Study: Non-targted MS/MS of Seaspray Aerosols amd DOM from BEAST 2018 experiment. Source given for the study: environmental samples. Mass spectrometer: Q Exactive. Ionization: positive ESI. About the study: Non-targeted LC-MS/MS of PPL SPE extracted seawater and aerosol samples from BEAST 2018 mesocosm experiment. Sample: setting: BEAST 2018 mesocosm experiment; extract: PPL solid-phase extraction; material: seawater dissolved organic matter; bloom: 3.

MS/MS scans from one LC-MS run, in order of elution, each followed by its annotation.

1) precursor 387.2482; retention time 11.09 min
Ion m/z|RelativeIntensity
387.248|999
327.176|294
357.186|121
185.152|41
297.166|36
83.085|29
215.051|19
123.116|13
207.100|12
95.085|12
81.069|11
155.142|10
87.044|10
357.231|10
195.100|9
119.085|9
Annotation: Not annotated.

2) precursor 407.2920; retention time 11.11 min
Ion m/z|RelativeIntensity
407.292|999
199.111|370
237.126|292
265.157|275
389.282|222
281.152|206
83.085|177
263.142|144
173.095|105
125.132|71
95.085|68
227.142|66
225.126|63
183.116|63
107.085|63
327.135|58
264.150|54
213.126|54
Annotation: Assigned ions: 237.126 C17H17O+, 199.111 C14H15O+. Ion formula C28H39O2+; adduct and structure open.

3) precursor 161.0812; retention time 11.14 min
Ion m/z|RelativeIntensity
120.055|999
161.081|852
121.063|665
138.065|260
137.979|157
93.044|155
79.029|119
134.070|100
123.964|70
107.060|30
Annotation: Main product ions: 134.070 C7H8N3+, 120.055 C6H6N3+, 93.044 C5H5N2+, 79.029 C4H3N2+. Ion formula C8H9N4+; adduct and structure open.

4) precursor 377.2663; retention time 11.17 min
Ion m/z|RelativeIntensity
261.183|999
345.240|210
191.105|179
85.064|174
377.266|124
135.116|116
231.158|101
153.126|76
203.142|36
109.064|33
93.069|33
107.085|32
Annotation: Ion formula C23H37O4+; adduct and structure open.

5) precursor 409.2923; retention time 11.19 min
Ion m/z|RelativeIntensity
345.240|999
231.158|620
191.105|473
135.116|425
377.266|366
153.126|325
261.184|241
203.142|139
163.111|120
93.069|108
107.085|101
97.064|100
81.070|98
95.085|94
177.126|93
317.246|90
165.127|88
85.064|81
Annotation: Fragment formulas: 345.240 C22H33O3+, 231.158 C12H23O4+, 191.105 C12H15O2+, 135.116 C10H15+. Likely formula C24H40O5 ([M+H]+, ion C24H41O5+).

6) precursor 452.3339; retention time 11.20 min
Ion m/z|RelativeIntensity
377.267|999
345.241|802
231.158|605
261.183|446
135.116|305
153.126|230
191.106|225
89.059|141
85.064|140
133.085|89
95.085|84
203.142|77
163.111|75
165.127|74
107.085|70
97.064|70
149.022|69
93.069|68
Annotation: Ion formula C26H46NO5+; adduct and structure open.

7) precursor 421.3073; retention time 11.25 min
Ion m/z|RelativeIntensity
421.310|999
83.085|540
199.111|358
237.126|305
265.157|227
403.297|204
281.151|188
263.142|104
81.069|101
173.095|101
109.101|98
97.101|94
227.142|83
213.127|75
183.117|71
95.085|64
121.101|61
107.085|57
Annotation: Fragments: 403.297 C29H39O+, 281.151 C19H21O2+, 265.157 C19H21O+, 237.126 C17H17O+, 199.111 C14H15O+, 83.085 C6H11+. Ion formula C29H41O2+; adduct and structure open.

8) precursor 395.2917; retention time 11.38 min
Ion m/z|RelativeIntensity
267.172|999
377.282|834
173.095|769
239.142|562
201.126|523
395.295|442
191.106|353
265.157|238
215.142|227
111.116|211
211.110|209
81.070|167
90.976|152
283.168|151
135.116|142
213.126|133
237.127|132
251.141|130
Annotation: Ion formula C27H39O2+; adduct and structure open. Class: Steroids and steroid derivatives.

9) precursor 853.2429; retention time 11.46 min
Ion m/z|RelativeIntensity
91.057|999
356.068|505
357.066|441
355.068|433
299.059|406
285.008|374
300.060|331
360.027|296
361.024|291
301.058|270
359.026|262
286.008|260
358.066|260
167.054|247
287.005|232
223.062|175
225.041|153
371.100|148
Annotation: Unknown.

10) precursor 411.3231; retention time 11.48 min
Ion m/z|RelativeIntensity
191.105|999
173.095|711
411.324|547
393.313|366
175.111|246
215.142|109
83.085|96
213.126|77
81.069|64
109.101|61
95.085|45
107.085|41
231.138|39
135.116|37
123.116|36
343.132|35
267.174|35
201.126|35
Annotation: Ion formula C28H43O2+; adduct and structure open. Class: Steroids and steroid derivatives.

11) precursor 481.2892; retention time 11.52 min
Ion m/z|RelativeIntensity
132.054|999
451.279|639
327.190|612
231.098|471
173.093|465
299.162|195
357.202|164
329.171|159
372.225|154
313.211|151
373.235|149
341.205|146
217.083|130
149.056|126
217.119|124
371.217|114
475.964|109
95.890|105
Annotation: No annotation.

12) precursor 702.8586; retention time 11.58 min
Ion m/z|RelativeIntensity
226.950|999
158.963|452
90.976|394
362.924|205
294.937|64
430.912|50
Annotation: Unassigned.

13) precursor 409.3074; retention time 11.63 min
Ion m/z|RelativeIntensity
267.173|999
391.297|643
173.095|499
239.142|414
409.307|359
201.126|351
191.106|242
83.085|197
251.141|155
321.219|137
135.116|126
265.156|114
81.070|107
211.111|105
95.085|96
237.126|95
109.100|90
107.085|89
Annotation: Fragment formulas: 391.297 C28H39O+, 267.173 C19H23O+, 239.142 C17H19O+, 201.126 C14H17O+, 191.106 C12H15O2+, 173.095 C12H13O+. Ion formula C28H41O2+; adduct and structure open.

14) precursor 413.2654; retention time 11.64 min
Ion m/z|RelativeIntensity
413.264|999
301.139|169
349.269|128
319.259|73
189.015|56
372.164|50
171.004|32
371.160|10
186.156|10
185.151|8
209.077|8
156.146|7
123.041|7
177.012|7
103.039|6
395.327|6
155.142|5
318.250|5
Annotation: Not annotated.

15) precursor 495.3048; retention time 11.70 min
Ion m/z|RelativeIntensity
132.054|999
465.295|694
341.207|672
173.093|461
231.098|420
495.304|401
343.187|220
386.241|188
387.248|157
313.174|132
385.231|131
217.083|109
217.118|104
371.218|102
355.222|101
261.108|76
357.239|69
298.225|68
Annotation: Fragments: 465.295 C28H42NaO4+, 341.207 C20H30NaO3+. Likely formula C29H44O5 ([M+Na]+, ion C29H44NaO5+).

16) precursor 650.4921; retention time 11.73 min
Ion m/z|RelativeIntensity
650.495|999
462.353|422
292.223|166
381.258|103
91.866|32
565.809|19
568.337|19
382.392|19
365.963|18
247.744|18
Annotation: Likely formula C36H69NO7 ([M+Na]+, ion C36H69NNaO7+). Class: Fatty Acyls.

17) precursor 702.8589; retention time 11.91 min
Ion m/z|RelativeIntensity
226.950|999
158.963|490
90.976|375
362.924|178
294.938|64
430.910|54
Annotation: Unassigned.

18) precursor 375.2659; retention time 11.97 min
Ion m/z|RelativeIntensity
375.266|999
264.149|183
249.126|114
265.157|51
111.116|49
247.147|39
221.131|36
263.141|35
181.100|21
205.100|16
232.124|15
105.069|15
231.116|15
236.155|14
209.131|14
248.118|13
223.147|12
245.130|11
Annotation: Fragment formulas: 265.157 C19H21O+, 249.126 C18H17O+, 247.147 C19H19+, 111.116 C8H15+. Tentative composition C27H35O+.

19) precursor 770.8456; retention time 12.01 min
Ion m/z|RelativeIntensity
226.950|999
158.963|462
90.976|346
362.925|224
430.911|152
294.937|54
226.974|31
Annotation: Not annotated.

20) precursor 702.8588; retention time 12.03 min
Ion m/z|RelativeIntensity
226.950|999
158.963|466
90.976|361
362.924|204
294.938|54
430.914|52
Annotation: No confident match or formula.

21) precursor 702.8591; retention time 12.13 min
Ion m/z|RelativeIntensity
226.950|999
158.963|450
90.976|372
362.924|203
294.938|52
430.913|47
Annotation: No confident match or formula.

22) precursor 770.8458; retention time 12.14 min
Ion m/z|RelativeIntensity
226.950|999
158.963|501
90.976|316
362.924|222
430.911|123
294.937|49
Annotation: No confident match or formula.

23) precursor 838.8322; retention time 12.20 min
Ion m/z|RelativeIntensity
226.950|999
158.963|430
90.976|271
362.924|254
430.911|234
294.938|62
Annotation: No confident match or formula.

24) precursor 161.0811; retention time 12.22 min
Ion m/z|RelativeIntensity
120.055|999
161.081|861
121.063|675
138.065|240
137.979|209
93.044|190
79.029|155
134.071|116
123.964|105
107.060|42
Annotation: Assigned ions: 120.055 C6H6N3+, 93.044 C5H5N2+, 79.029 C4H3N2+. Ion formula C8H9N4+; adduct and structure open.
